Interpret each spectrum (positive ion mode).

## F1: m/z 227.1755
59.0840 = 5
86.0972 = 100 [C5H12N+ (C7H11NO2 lost)]
90.9774 = 12
114.0917 = 19 [C6H12NO+ (C6H11NO lost)]
121.0652 = 16 [C8H9O+ (C4H14N2O lost)]
170.1919 = 7
182.1541 = 22 [C11H20NO+ (CH3NO lost)]
225.0305 = 7
227.1762 = 56 [precursor]
Call: C12H23N2O2+; most likely C12H22N2O2 as [M+H]+. No structure assigned. RT = 2.1 min.
Candidates for C12H22N2O2 [M+H]+, with the chance of each: Cyclo(L-leucyl-leucyl), CC(C)CC1NC(=O)C(CC(C)C)NC1=O: 33%; Cyclo-(Leu-Ile), CCC(C)C1N=C(O)C(CC(C)C)N=C1O: 10%; cyclo(L-isoleucyl-isoleucyl), CCC(C)C1NC(=O)C(C(C)CC)NC1=O: 6%; not listed: 51%

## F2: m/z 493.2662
70.0659 = 8 [C4H8N+]
72.0815 = 9 [C4H10N+]
86.0971 = 29 [C5H12N+]
120.0810 = 100 [C8H10N+]
141.1014 = 3
156.1017 = 8 [C8H14NO2+]
201.1236 = 38 [C9H17N2O3+]
229.1174 = 15
265.1549 = 33 [C14H21N2O3+]
376.1882 = 8 [C19H26N3O5+ (C5H11NO2 lost)]
Call: C24H37N4O7+; most likely C24H36N4O7 as [M+H]+. No structure assigned. RT = 1.7 min.
Candidates for C24H36N4O7 [M+H]+, with the chance of each: Asp-Leu-Phe-Val, CC(C)CC(NC(=O)C(N)CC(=O)O)C(=O)NC(Cc1ccccc1)C(=O)NC(C(=O)O)C(C)C: 8%; CC(C)CC(N)C(=O)NC(CC(=O)O)C(=O)NC(Cc1ccccc1)C(=O)NC(C(=O)O)C(C)C (in silico): 3%; not listed: 89%

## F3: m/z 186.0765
57.0344 = 3
84.0452 = 8 [C4H6NO+ (C4H6O3 lost)]
84.9605 = 12
85.0292 = 100 [C4H5O2+ (C4H7NO2 lost)]
99.0446 = 3
102.9708 = 4
113.0478 = 5
114.0554 = 87 [C5H8NO2+ (C3H4O2 lost)]
126.0553 = 60 [C6H8NO2+ (C2H4O2 lost)]
127.0392 = 5 [C6H7O3+ (C2H5NO lost)]
145.0496 = 5 [C6H9O4+ (C2H3N lost)]
168.0656 = 3
186.0766 = 28 [precursor]
Call: Ion formula C8H12NO4+; adduct and structure open. RT = 2.0 min

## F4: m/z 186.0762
57.0343 = 4 [C3H5O+ (C5H7NO3 lost)]
84.0451 = 11 [C4H6NO+ (C4H6O3 lost)]
84.9602 = 10
85.0290 = 100 [C4H5O2+ (C4H7NO2 lost)]
99.0446 = 6 [C5H7O2+ (C3H5NO2 lost)]
102.9705 = 3
113.0472 = 4
114.0552 = 73 [C5H8NO2+ (C3H4O2 lost)]
126.0550 = 58 [C6H8NO2+ (C2H4O2 lost)]
127.0388 = 3
145.0498 = 5 [C6H9O4+ (C2H3N lost)]
168.0655 = 3
186.0758 = 33 [precursor]
Call: Ion formula C8H12NO4+; adduct and structure open. RT = 1.8 min

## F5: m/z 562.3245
70.0660 = 94 [C4H8N+]
72.0816 = 6 [C4H10N+]
86.0973 = 8 [C5H12N+]
120.0811 = 58 [C8H10N+]
140.0685 = 8
159.1131 = 26 [C7H15N2O2+]
187.1086 = 9 [C8H15N2O3+]
217.1340 = 3
229.1549 = 100 [C11H21N2O3+]
334.1760 = 3
376.2234 = 18 [C20H30N3O4+ (C8H14N2O3 lost)]
463.2888 = 3
Call: C28H44N5O7+; most likely C28H43N5O7 as [M+H]+. No structure assigned. RT = 2.0 min

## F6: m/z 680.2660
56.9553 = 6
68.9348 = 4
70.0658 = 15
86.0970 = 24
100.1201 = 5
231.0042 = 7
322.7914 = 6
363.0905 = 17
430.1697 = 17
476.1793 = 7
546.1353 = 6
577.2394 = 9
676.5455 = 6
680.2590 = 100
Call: No annotation. RT = 1.8 min

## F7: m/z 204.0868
60.0453 = 100 [C2H6NO+ (C6H8O4 lost)]
84.0450 = 5 [C4H6NO+ (C4H8O4 lost)]
85.0289 = 7 [C4H5O2+ (C4H9NO3 lost)]
96.0448 = 9 [C5H6NO+ (C3H8O4 lost)]
97.0289 = 8 [C5H5O2+ (C3H9NO3 lost)]
99.0445 = 3
114.0552 = 12 [C5H8NO2+ (C3H6O3 lost)]
126.0551 = 7 [C6H8NO2+ (C2H6O3 lost)]
145.0494 = 4
204.0864 = 23 [precursor]
Call: Ion formula C8H14NO5+; adduct and structure open. RT = 1.7 min

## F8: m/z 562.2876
70.0659 = 100 [C4H8N+]
72.0815 = 4 [C4H10N+]
86.0971 = 14 [C5H12N+]
102.0553 = 4
120.0808 = 17 [C8H10N+]
130.0657 = 4 [C9H8N+]
132.1021 = 3
141.1021 = 26 [C7H13N2O+]
169.0970 = 28 [C8H13N2O2+]
203.1391 = 6 [C9H19N2O3+]
235.1075 = 11 [C12H15N2O3+]
245.0925 = 3
247.1121 = 3
263.1029 = 4 [C13H15N2O4+]
300.1912 = 41 [C14H26N3O4+]
562.2917 = 6 [precursor]
Call: Ion formula C27H40N5O8+; adduct and structure open. Class: Polypeptides. RT = 1.8 min

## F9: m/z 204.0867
60.0452 = 100 [C2H6NO+ (C6H8O4 lost)]
84.0450 = 4 [C4H6NO+ (C4H8O4 lost)]
85.0290 = 7 [C4H5O2+ (C4H9NO3 lost)]
96.0449 = 9 [C5H6NO+ (C3H8O4 lost)]
97.0288 = 9 [C5H5O2+ (C3H9NO3 lost)]
114.0552 = 12 [C5H8NO2+ (C3H6O3 lost)]
126.0550 = 7 [C6H8NO2+ (C2H6O3 lost)]
138.0548 = 3
145.0495 = 3
204.0864 = 22 [precursor]
Call: Ion formula C8H14NO5+; adduct and structure open. RT = 1.9 min

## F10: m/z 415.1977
55.0551 = 5 [C4H7+]
70.0658 = 14 [C4H8N+]
72.0815 = 100 [C4H10N+]
84.0451 = 19 [C4H6NO+]
86.0970 = 36 [C5H12N+]
118.0864 = 69 [C5H12NO2+]
125.0710 = 10 [C6H9N2O+]
130.0652 = 43 [C9H8N+]
132.0805 = 33 [C9H10N+]
139.0500 = 9 [C6H7N2O2+]
153.0659 = 10 [C7H9N2O2+]
159.0915 = 31 [C10H11N2+]
169.0758 = 11 [C11H9N2+]
170.0599 = 7 [C11H8NO+]
187.0864 = 36 [C11H11N2O+]
188.0703 = 7 [C11H10NO2+]
225.1018 = 16 [C14H13N2O+ (C7H14N2O4 lost)]
253.0949 = 8
270.1231 = 52 [C15H16N3O2+ (C6H11NO3 lost)]
280.1075 = 18 [C16H14N3O2+ (C5H13NO3 lost)]
298.1182 = 48 [C16H16N3O3+ (C5H11NO2 lost)]
415.1965 = 9 [precursor]
Call: C21H27N4O5+; most likely C21H26N4O5 as [M+H]+. No structure assigned. Class: Carboxylic acids and derivatives. RT = 1.7 min.
Candidates for C21H26N4O5 [M+H]+, with the chance of each: CC(C)C(NC(=O)C(Cc1c[nH]c2ccccc12)NC(=O)C1CCC(=O)N1)C(=O)O (in silico): 17%; not listed: 83%

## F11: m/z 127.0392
53.0395 = 9 [C4H5+ (C2H2O3 lost)]
55.0188 = 9 [C3H3O+ (C3H4O2 lost)]
69.0343 = 47 [C4H5O+ (C2H2O2 lost)]
71.0499 = 9 [C4H7O+ (C2O2 lost)]
81.0342 = 48 [C5H5O+ (CH2O2 lost)]
83.0498 = 3
84.9602 = 8
85.9636 = 3
97.0289 = 6 [C5H5O2+ (CH2O lost)]
99.0444 = 14 [C5H7O2+ (CO lost)]
109.0287 = 100 [C6H5O2+ (H2O lost)]
127.0391 = 71 [precursor]
Call: Ion formula C6H7O3+; adduct and structure open. RT = 1.7 min

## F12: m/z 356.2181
70.0659 = 4
84.0450 = 15 [C4H6NO+]
86.0970 = 100 [C5H12N+]
132.1019 = 46 [C6H14NO2+]
197.1283 = 22 [C10H17N2O2+ (C7H13NO3 lost)]
225.1237 = 4
Call: Ion formula C17H30N3O5+; adduct and structure open. RT = 1.9 min

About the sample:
Organism: Solanum tuberosum
Acquired on: Orbitrap
Study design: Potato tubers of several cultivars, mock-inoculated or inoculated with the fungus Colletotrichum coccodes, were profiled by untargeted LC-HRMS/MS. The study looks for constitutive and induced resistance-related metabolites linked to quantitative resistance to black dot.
Material: tuber skin (periderm)
Extract: methanol with 1% acetic acid
